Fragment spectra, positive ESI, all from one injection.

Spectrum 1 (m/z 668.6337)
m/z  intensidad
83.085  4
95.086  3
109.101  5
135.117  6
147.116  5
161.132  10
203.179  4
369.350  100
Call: Fragments are those of a cholesteryl ester. Mass fits CE 18:1, C45H78O2, as [M+NH4]+.
Peaks:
  m/z 109.101 C8H13+
  m/z 135.117 C10H15+
  m/z 147.116 C11H15+
  m/z 161.132 C12H17+
  m/z 203.179 C15H23+
  m/z 369.350 C27H45+

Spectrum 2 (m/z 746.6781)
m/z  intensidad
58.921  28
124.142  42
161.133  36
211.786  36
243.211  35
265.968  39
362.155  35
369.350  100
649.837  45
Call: Fragments are those of a cholesteryl ester. Mass fits CE 24:4, C51H84O2, as [M+NH4]+.
Peaks:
  m/z 369.350 C27H45+

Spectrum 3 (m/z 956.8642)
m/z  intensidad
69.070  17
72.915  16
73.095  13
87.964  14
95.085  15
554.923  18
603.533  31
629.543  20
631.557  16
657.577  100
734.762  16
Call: Lipid: TG 58:4 (C61H110O6, [M+NH4]+). Only the total of carbons and double bonds is known.
Peaks:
  m/z 69.070 C5H9+
  m/z 95.085 C7H11+
  m/z 603.533 C39H71O4+
  m/z 657.577 C43H77O4+
  m/z 734.762 C53H98+•

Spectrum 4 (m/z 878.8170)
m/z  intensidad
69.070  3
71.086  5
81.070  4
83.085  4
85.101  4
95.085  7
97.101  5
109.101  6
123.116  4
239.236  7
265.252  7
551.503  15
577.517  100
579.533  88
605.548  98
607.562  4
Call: triacylglycerol; TG 52:1; C55H104O6; [M+NH4]+.
Peaks:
  m/z 71.086 C5H11+
  m/z 83.085 C6H11+
  m/z 85.101 C6H13+
  m/z 95.085 C7H11+
  m/z 97.101 C7H13+
  m/z 109.101 C8H13+
  m/z 123.116 C9H15+
  m/z 239.236 C16H31O+
  m/z 265.252 C18H33O+
  m/z 551.503 C35H67O4+
  m/z 577.517 C37H69O4+
  m/z 579.533 C37H71O4+
  m/z 605.548 C39H73O4+

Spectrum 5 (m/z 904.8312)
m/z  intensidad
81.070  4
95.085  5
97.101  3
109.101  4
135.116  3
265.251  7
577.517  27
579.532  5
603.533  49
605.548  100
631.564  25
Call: triacylglycerol; TG 54:2; C57H106O6; [M+NH4]+.
Peaks:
  m/z 81.070 C6H9+
  m/z 95.085 C7H11+
  m/z 265.251 C18H33O+
  m/z 577.517 C37H69O4+
  m/z 579.532 C37H71O4+
  m/z 603.533 C39H71O4+
  m/z 605.548 C39H73O4+
  m/z 631.564 C41H75O4+

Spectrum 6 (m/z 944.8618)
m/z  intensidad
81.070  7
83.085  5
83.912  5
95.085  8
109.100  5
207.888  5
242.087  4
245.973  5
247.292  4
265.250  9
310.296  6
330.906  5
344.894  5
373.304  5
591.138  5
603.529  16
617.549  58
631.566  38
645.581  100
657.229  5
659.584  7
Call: Level 3: TG 57:3 | C60H110O6 | [M+NH4]+.
Peaks:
  m/z 81.070 C6H9+
  m/z 83.085 C6H11+
  m/z 95.085 C7H11+
  m/z 109.100 C8H13+
  m/z 617.549 C40H73O4+
  m/z 631.566 C41H75O4+
  m/z 645.581 C42H77O4+

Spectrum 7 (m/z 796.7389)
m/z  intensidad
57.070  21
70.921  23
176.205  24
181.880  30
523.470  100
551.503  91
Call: triacylglycerol; TG 46:0; C49H94O6; [M+NH4]+. Sum composition; the individual chains are not resolved.
Peaks:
  m/z 57.070 C4H9+
  m/z 523.470 C33H63O4+
  m/z 551.503 C35H67O4+

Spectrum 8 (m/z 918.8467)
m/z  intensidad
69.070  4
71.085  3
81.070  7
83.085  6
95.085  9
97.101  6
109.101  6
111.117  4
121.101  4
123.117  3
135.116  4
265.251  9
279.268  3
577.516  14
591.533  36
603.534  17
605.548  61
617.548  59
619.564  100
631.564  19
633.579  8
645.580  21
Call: [M+NH4]+ of TG 55:2, C58H108O6 (rule-based lipid annotation).
Peaks:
  m/z 81.070 C6H9+
  m/z 83.085 C6H11+
  m/z 95.085 C7H11+
  m/z 97.101 C7H13+
  m/z 109.101 C8H13+
  m/z 265.251 C18H33O+
  m/z 577.516 C37H69O4+
  m/z 591.533 C38H71O4+
  m/z 603.534 C39H71O4+
  m/z 605.548 C39H73O4+
  m/z 617.548 C40H73O4+
  m/z 619.564 C40H75O4+
  m/z 631.564 C41H75O4+
  m/z 633.579 C41H77O4+
  m/z 645.580 C42H77O4+

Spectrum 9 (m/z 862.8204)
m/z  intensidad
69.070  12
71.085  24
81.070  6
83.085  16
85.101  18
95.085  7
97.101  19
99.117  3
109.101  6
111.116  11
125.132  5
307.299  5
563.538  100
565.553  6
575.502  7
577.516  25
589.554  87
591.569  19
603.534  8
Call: C55H108NO5+; most likely C55H104O5 as [M+NH4]+. No structure assigned. Likely class: Glycerolipids. Estimated probability 0.98.
Peaks:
  m/z 69.070 C5H9+
  m/z 71.085 C5H11+
  m/z 81.070 C6H9+
  m/z 83.085 C6H11+
  m/z 85.101 C6H13+
  m/z 95.085 C7H11+
  m/z 97.101 C7H13+
  m/z 109.101 C8H13+
  m/z 111.116 C8H15+
  m/z 125.132 C9H17+
  m/z 307.299 C21H39O+
  m/z 563.538 C37H71O3+
  m/z 565.553 C37H73O3+
  m/z 577.516 C37H69O4+
  m/z 589.554 C39H73O3+
  m/z 591.569 C39H75O3+

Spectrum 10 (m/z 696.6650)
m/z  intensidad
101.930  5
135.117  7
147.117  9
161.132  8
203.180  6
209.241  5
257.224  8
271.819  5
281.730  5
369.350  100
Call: Fragments are those of a cholesteryl ester. Mass fits CE 20:1, C47H82O2, as [M+NH4]+.
Peaks:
  m/z 135.117 C10H15+
  m/z 147.117 C11H15+
  m/z 161.132 C12H17+
  m/z 369.350 C27H45+

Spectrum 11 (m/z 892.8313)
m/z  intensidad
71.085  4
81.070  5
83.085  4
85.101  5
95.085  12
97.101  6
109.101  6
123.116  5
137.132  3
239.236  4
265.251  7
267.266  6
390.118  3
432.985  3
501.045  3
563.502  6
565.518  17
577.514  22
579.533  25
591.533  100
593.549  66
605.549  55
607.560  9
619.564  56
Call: Level 3: TG 53:1 | C56H106O6 | [M+NH4]+.
Peaks:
  m/z 71.085 C5H11+
  m/z 81.070 C6H9+
  m/z 83.085 C6H11+
  m/z 85.101 C6H13+
  m/z 95.085 C7H11+
  m/z 97.101 C7H13+
  m/z 109.101 C8H13+
  m/z 123.116 C9H15+
  m/z 239.236 C16H31O+
  m/z 265.251 C18H33O+
  m/z 267.266 C18H35O+
  m/z 563.502 C36H67O4+
  m/z 565.518 C36H69O4+
  m/z 579.533 C37H71O4+
  m/z 591.533 C38H71O4+
  m/z 593.549 C38H73O4+
  m/z 605.549 C39H73O4+
  m/z 619.564 C40H75O4+

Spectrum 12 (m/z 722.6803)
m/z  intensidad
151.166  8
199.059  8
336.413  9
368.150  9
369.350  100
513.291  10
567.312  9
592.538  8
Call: cholesteryl ester; CE 22:2; C49H84O2; [M+NH4]+.
Peaks:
  m/z 369.350 C27H45+

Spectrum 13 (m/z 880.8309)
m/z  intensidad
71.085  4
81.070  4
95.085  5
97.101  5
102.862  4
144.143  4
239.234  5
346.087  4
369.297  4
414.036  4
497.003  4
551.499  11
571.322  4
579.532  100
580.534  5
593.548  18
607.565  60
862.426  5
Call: Level 3: TG 52:0 | C55H106O6 | [M+NH4]+.
Peaks:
  m/z 81.070 C6H9+
  m/z 95.085 C7H11+
  m/z 97.101 C7H13+
  m/z 369.297 C22H41O4+
  m/z 579.532 C37H71O4+
  m/z 593.548 C38H73O4+
  m/z 607.565 C39H75O4+

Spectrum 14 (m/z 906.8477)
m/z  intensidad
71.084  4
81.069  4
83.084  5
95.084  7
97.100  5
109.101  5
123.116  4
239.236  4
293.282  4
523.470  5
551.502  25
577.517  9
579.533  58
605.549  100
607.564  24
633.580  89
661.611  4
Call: Level 3: TG 54:1 | C57H108O6 | [M+NH4]+.
Peaks:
  m/z 81.069 C6H9+
  m/z 109.101 C8H13+
  m/z 239.236 C16H31O+
  m/z 523.470 C33H63O4+
  m/z 551.502 C35H67O4+
  m/z 577.517 C37H69O4+
  m/z 579.533 C37H71O4+
  m/z 605.549 C39H73O4+
  m/z 607.564 C39H75O4+
  m/z 633.580 C41H77O4+

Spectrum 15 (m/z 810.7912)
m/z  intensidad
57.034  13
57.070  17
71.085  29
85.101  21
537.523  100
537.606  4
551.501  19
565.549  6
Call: [M+NH4]+ of C51H100O5. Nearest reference: TG O-48:0; the fit is partial. Sum composition; the individual chains are not resolved. Class: ether triacylglycerol.
Peaks:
  m/z 71.085 C5H11+
  m/z 85.101 C6H13+
  m/z 537.523 C35H69O3+

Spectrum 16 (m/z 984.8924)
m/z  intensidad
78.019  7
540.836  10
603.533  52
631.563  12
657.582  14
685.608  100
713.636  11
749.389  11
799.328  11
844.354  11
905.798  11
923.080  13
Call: Level 3: TG 60:4 | C63H114O6 | [M+NH4]+.
Peaks:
  m/z 78.019 CH4NO3+
  m/z 603.533 C39H71O4+
  m/z 631.563 C41H75O4+
  m/z 657.582 C43H77O4+
  m/z 685.608 C45H81O4+

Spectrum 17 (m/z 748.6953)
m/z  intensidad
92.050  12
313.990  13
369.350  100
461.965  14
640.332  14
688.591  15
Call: Fragments are those of a cholesteryl ester. Mass fits CE 24:3, C51H86O2, as [M+NH4]+.
Peaks:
  m/z 369.350 C27H45+

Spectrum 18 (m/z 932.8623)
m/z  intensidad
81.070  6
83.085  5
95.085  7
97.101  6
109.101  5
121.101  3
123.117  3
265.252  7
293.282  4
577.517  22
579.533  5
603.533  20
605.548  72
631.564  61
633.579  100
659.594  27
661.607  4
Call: Level 3: TG 56:2 | C59H110O6 | [M+NH4]+.
Peaks:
  m/z 81.070 C6H9+
  m/z 83.085 C6H11+
  m/z 95.085 C7H11+
  m/z 97.101 C7H13+
  m/z 109.101 C8H13+
  m/z 265.252 C18H33O+
  m/z 577.517 C37H69O4+
  m/z 579.533 C37H71O4+
  m/z 603.533 C39H71O4+
  m/z 605.548 C39H73O4+
  m/z 631.564 C41H75O4+
  m/z 633.579 C41H77O4+
  m/z 659.594 C43H79O4+

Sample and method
Sample origin: Homo sapiens
Mass spectrometer: Thermo Q Exactive Orbitrap
Study design: Lipidomics of CWR22res prostate cancer cells comparing empty-vector control with THEM6 overexpression. Part of a study of how THEM6 shapes lipid remodelling, especially ether lipids, in castration-resistant prostate cancer. Each line was run in three biological replicates with three injection sets.
This injection: strain: CWR22res; extract: butanol-methanol 1:1; genotype: THEM6 overexpression; material: prostate cancer cells; chromatography: Reversed phase; Acquity CSH C18 (100 x 2.1mm, 1.7um)
Study: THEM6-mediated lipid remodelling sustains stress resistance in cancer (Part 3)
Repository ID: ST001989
